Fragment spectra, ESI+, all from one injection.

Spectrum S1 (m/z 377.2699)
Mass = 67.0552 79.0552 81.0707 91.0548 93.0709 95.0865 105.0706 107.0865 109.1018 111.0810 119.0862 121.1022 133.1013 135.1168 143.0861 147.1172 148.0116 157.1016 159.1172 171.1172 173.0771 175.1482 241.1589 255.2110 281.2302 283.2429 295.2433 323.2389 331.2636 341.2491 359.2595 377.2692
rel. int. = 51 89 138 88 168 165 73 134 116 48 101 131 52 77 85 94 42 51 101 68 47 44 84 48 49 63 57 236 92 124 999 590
annotation = [C5H7+] [C6H7+] [C6H9+] [C7H7+] [C7H9+] [C7H11+] [C8H9+] [C8H11+] [C8H13+] [C7H11O+] [C9H11+] [C9H13+] [C10H13+] - [C11H11+] [C11H15+] - [C12H13+] [C12H15+] [C13H15+] - - - - - - - [C23H31O+] - [C23H33O2+] [C23H35O3+] [precursor]
Interpretation: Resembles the [M+H-H2O]+ spectrum of Deoxycholic acid (CC(CCC(=O)O)C1CCC2C3CCC4CC(O)CCC4(C)C3CC(O)C12C, m/z 375.2894); the precursor differs by +O -CH2. Ion formula C23H37O4+. The link is tentative. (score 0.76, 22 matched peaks). Elutes at 7.7 min.

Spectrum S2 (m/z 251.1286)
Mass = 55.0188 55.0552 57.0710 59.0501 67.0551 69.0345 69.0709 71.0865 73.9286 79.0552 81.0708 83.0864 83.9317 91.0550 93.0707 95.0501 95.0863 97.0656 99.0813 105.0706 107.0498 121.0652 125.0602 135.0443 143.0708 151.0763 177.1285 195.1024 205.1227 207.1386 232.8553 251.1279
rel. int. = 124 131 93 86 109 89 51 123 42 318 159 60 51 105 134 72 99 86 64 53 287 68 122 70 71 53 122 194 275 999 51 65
annotation = [C3H3O+] [C4H7+] [C4H9+] [C3H7O+] [C5H7+] [C4H5O+] [C5H9+] [C5H11+] - [C6H7+] [C6H9+] [C6H11+] - [C7H7+] [C7H9+] [C6H7O+] [C7H11+] [C6H9O+] [C6H11O+] [C8H9+] [C7H7O+] [C8H9O+] [C7H9O2+] [C8H7O2+] [C7H11O3+] [C9H11O2+] [C12H17O+] [C11H15O3+] - [C13H19O2+] - [precursor]
Interpretation: Composition C14H19O4+; not identified further. (p = 0.99). Elutes at 7.9 min.

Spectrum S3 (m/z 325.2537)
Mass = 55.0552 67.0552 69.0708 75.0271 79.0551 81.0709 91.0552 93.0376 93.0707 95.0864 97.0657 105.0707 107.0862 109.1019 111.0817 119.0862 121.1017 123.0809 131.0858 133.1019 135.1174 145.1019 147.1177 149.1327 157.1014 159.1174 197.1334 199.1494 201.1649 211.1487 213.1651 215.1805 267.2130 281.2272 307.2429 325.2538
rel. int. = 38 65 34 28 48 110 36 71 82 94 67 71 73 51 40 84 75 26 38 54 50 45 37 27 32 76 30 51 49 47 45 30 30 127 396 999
annotation = [C4H7+] [C5H7+] [C5H9+] - [C6H7+] [C6H9+] [C7H7+] - [C7H9+] [C7H11+] [C6H9O+] [C8H9+] [C8H11+] [C8H13+] [C7H11O+] [C9H11+] [C9H13+] [C8H11O+] [C10H11+] [C10H13+] [C10H15+] [C11H13+] [C11H15+] [C11H17+] [C12H13+] [C12H15+] [C15H17+] [C15H19+] [C15H21+] - [C16H21+] [C16H23+] [C20H27+] [C21H29+] [C23H31+] [precursor]
Interpretation: Composition C23H33O+; not identified further. (p = 0.95). Elutes at 8.3 min.

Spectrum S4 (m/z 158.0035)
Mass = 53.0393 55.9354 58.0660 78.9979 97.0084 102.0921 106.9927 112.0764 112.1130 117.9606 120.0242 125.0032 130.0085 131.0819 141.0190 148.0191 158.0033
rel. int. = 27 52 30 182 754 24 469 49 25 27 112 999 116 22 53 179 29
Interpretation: Not annotated. Elutes at 8.4 min.

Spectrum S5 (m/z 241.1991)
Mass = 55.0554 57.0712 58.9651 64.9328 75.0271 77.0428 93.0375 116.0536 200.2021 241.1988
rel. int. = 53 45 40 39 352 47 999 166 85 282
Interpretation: Unknown. Elutes at 8.4 min.

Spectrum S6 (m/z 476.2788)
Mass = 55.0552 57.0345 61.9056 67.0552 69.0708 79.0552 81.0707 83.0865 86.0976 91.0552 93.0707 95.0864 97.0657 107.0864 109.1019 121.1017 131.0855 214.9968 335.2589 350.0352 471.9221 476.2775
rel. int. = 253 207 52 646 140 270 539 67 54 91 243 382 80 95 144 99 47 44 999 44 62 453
annotation = [C4H7+] [C3H5O+] - [C5H7+] [C5H9+] [C6H7+] [C6H9+] [C6H11+] - [C7H7+] [C7H9+] [C7H11+] [C6H9O+] [C8H11+] [C8H13+] [C9H13+] - - - - - [precursor]
Interpretation: [M+H]+ of LPE 18:3, C23H42NO7P (rule-based lipid annotation). Elutes at 8.8 min.

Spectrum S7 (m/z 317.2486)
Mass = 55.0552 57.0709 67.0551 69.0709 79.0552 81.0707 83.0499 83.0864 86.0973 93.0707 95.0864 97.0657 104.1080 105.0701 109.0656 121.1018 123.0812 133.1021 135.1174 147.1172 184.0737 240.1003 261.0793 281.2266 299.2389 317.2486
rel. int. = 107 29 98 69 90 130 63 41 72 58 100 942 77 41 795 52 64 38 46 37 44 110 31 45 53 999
annotation = [C4H7+] - [C5H7+] [C5H9+] [C6H7+] [C6H9+] [C5H7O+] [C6H11+] - [C7H9+] [C7H11+] [C6H9O+] - [C8H9+] [C7H9O+] [C9H13+] [C8H11O+] [C10H13+] [C10H15+] - - - - - [C21H31O+] [precursor]
Interpretation: Likely formula C21H32O2 ([M+H]+, ion C21H33O2+). Class: Steroids and steroid derivatives. (p = 0.96). Elutes at 9.6 min.
Possible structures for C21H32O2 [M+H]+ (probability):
Calusterone, CC1CC2=CC(=O)CCC2(C)C2CCC3(C)C(CCC3(C)O)C12 26%
20-hydroxypregn-4-en-3-one, CC(O)C1CCC2C3CCC4=CC(=O)CCC4(C)C3CCC12C 25%
Ethyltestosterone, CCC1(O)CCC2C3CCC4=CC(=O)CCC4(C)C3CCC21C 8%
CC12CCC(=O)C=C1CCC1C2CCC2(C)C(CCO)CCC12 7%
CC1CC2=CC(=O)CCC2(C)C2CCC3(C)C(O)CCC3C12C 5%
not listed 29%

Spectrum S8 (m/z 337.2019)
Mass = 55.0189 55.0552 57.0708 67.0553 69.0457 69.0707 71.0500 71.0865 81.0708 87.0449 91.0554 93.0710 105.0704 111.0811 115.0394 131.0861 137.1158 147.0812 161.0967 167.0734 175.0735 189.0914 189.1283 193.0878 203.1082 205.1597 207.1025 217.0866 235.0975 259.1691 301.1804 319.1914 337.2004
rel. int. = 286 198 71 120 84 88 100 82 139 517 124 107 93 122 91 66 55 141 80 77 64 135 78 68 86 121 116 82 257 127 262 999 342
annotation = [C3H3O+] [C4H7+] [C4H9+] [C5H7+] - [C5H9+] [C4H7O+] [C5H11+] [C6H9+] [C4H7O2+] [C7H7+] [C7H9+] [C8H9+] [C7H11O+] [C5H7O3+] [C10H11+] - [C10H11O+] [C11H13O+] - - - [C13H17O+] [C11H13O3+] [C13H15O2+] [C14H21O+] [C12H15O3+] - [C13H15O4+] - - [C19H27O4+] [precursor]
Interpretation: Composition C19H29O5+; not identified further. (p = 0.98). Elutes at 9.8 min.

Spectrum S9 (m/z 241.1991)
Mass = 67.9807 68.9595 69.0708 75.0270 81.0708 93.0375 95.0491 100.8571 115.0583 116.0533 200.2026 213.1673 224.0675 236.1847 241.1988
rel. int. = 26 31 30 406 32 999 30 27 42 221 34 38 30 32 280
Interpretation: Not annotated. Elutes at 9.8 min.

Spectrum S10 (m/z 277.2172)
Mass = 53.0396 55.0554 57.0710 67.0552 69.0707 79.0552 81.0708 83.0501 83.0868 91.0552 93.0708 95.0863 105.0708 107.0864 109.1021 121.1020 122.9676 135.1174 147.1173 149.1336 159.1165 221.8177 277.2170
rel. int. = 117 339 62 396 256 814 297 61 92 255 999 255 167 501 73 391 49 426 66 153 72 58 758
annotation = [C4H5+] [C4H7+] [C4H9+] [C5H7+] [C5H9+] [C6H7+] [C6H9+] [C5H7O+] [C6H11+] [C7H7+] [C7H9+] [C7H11+] [C8H9+] [C8H11+] [C8H13+] [C9H13+] - [C10H15+] [C11H15+] [C11H17+] - - [precursor]
Interpretation: Composition C18H29O2+; not identified further. Class: Fatty Acyls. (p = 1.00). Elutes at 10.0 min.

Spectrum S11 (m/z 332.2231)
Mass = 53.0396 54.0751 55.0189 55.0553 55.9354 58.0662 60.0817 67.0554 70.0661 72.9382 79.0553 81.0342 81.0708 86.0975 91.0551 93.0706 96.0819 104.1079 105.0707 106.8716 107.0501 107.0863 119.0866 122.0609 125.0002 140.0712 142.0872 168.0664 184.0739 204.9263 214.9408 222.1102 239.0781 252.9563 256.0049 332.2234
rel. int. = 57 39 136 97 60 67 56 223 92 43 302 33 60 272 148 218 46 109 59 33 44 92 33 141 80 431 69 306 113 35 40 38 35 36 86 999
annotation = [C4H5+] - [C3H3O+] [C4H7+] - [C3H8N+] [C3H10N+] [C5H7+] [C4H8N+] - [C6H7+] [C5H5O+] [C6H9+] [C5H12N+] [C7H7+] [C7H9+] [C6H10N+] [C5H14NO+] [C8H9+] - [C7H7O+] [C8H11+] [C9H11+] [C7H8NO+] - [C7H10NO2+] [C7H12NO2+] [C8H10NO3+] - - - - - - - [precursor]
Interpretation: Composition C20H30NO3+; not identified further. (p = 0.98). Elutes at 10.1 min.

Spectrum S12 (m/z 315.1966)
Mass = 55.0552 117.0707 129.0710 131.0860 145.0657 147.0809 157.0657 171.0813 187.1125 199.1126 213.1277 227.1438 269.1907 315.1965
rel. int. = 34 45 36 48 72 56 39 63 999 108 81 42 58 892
annotation = - - - [C10H11+] [C10H9O+] [C10H11O+] - [C12H11O+] [C13H15O+] [C14H15O+] - [C16H19O+] - [precursor]
Interpretation: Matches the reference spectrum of 1,4a-dimethyl-9-oxo-7-propan-2-yl-3,4,10,10a-tetrahydro-2H-phenanthrene-1-carboxylic acid. Formula C20H26O3, ion [M+H]+, structure CC(C)c1ccc2c(c1)C(=O)CC1C(C)(C(=O)O)CCCC21C. (Lipids and lipid-like molecules / Prenol lipids). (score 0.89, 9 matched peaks). Elutes at 10.4 min.

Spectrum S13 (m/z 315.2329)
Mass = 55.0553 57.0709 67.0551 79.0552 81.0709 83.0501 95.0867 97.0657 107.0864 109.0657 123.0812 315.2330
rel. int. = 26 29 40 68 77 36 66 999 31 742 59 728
annotation = - - [C5H7+] [C6H7+] [C6H9+] - [C7H11+] [C6H9O+] - [C7H9O+] [C8H11O+] [precursor]
Interpretation: Putatively progesterone (C21H30O2, [M+H]+): CC(=O)C1CCC2C3CCC4=CC(=O)CCC4(C)C3CCC12C The isomer CC(=O)C1CCC2C3CC=C4CC(=O)CCC4(C)C3CCC12C fits about as well. (Lipids and lipid-like molecules / Steroids and steroid derivatives). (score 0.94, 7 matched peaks). Elutes at 10.5 min.

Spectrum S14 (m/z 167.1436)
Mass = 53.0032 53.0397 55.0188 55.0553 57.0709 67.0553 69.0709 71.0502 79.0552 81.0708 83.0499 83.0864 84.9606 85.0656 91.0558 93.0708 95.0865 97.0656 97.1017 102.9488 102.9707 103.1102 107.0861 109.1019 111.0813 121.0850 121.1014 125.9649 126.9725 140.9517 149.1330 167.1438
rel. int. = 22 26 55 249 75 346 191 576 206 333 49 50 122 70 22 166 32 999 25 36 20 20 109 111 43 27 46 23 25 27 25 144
annotation = - - [C3H3O+] [C4H7+] [C4H9+] [C5H7+] [C5H9+] [C4H7O+] [C6H7+] [C6H9+] [C5H7O+] [C6H11+] - [C5H9O+] - [C7H9+] - [C6H9O+] - - - - [C8H11+] [C8H13+] [C7H11O+] - [C9H13+] - - - - [precursor]
Interpretation: Likely formula C11H18O ([M+H]+, ion C11H19O+). (p = 0.76). Elutes at 10.5 min.
Possible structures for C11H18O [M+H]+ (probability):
undeca-3,5-dien-2-one, CCCCCC=CC=CC(C)=O 13%
undeca-1,3,5-trien-1-ol, CCCCCC=CC=CC=CO 7%
not listed 80%

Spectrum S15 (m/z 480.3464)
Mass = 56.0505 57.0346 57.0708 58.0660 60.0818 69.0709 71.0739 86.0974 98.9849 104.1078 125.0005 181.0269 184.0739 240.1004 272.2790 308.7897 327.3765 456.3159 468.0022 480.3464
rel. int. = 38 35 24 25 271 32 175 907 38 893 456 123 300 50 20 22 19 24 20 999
annotation = [C3H6N+] - - - [C3H10N+] - - [C5H12N+] [H4O4P+] [C5H14NO+] [C2H6O4P+] [C5H10O5P+] [C5H15NO4P+] [C8H19NO5P+] - - - - - [precursor]
Interpretation: Composition C24H51NO6P+; not identified further. Class: Glycerophospholipids. (p = 1.00). Elutes at 11.5 min.

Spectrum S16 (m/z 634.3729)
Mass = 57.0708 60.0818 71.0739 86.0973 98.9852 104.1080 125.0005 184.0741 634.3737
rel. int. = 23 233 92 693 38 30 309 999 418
annotation = - [C3H10N+] - [C5H12N+] - - [C2H6O4P+] [C5H15NO4P+] [precursor]
Interpretation: Composition C31H57NO10P+; not identified further. Class: Glycerophospholipids. (p = 0.98). Elutes at 12.3 min.

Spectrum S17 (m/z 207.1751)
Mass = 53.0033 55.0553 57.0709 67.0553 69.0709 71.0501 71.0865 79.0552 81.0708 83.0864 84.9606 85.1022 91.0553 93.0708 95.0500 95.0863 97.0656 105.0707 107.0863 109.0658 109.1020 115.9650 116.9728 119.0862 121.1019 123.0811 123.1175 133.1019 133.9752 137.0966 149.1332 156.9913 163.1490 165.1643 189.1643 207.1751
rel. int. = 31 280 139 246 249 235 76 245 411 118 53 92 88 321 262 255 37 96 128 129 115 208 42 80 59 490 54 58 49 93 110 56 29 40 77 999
annotation = [C3HO+] [C4H7+] [C4H9+] [C5H7+] [C5H9+] [C4H7O+] [C5H11+] [C6H7+] [C6H9+] [C6H11+] - [C6H13+] [C7H7+] [C7H9+] [C6H7O+] [C7H11+] [C6H9O+] [C8H9+] [C8H11+] [C7H9O+] [C8H13+] - - [C9H11+] [C9H13+] [C8H11O+] [C9H15+] [C10H13+] - [C9H13O+] [C11H17+] - [C12H19+] [C12H21+] [C14H21+] [precursor]
Interpretation: Composition C14H23O+; not identified further. (p = 1.00). Elutes at 12.7 min.

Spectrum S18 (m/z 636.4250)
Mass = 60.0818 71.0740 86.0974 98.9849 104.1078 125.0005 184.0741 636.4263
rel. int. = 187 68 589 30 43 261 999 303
annotation = [C3H10N+] - [C5H12N+] - [C5H14NO+] [C2H6O4P+] [C5H15NO4P+] [precursor]
Interpretation: Composition C32H63NO9P+; not identified further. Class: Glycerophospholipids. (p = 0.99). Elutes at 13.5 min.

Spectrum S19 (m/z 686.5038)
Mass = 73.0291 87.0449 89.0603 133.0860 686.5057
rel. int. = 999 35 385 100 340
annotation = [C3H5O2+] - [C4H9O2+] [C6H13O3+] [precursor]
Interpretation: Likely formula C34H68O12 ([M+NH4]+, ion C34H72NO12+). Class: Carboxylic acids and derivatives. (p = 0.96). Elutes at 14.0 min.
Possible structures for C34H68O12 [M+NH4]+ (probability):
CCCCCCCCCCCCCOCCOCCOCCOCCOCCOCCOCCOCCOCCOCCC(=O)O 17%
CCCCCCCCCCCCCOCCOCCOCCOCCOCCOCCOCCOCCOCCOCCOC=O (in silico) 12%
not listed 71%

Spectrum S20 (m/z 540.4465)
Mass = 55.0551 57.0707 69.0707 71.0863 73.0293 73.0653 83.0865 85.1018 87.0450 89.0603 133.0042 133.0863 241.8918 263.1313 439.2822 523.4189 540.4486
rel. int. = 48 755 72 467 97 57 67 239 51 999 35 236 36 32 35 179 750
annotation = [C4H7+] [C4H9+] [C5H9+] [C5H11+] [C3H5O2+] [C4H9O+] [C6H11+] [C6H13+] [C4H7O2+] - - - - - - - [precursor]
Interpretation: Likely formula C28H58O8 ([M+NH4]+, ion C28H62NO8+). Class: Organooxygen compounds. (p = 0.96). Elutes at 14.1 min.
Possible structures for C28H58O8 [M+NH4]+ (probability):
CCCCCCCCCCCCCCOCCOCCOCCOCCOCCOCCOCCO 48%
not listed 52%

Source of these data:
Organism or sample type: Mus musculus domesticus
Instrument: Q Exactive
Material: serum
Title: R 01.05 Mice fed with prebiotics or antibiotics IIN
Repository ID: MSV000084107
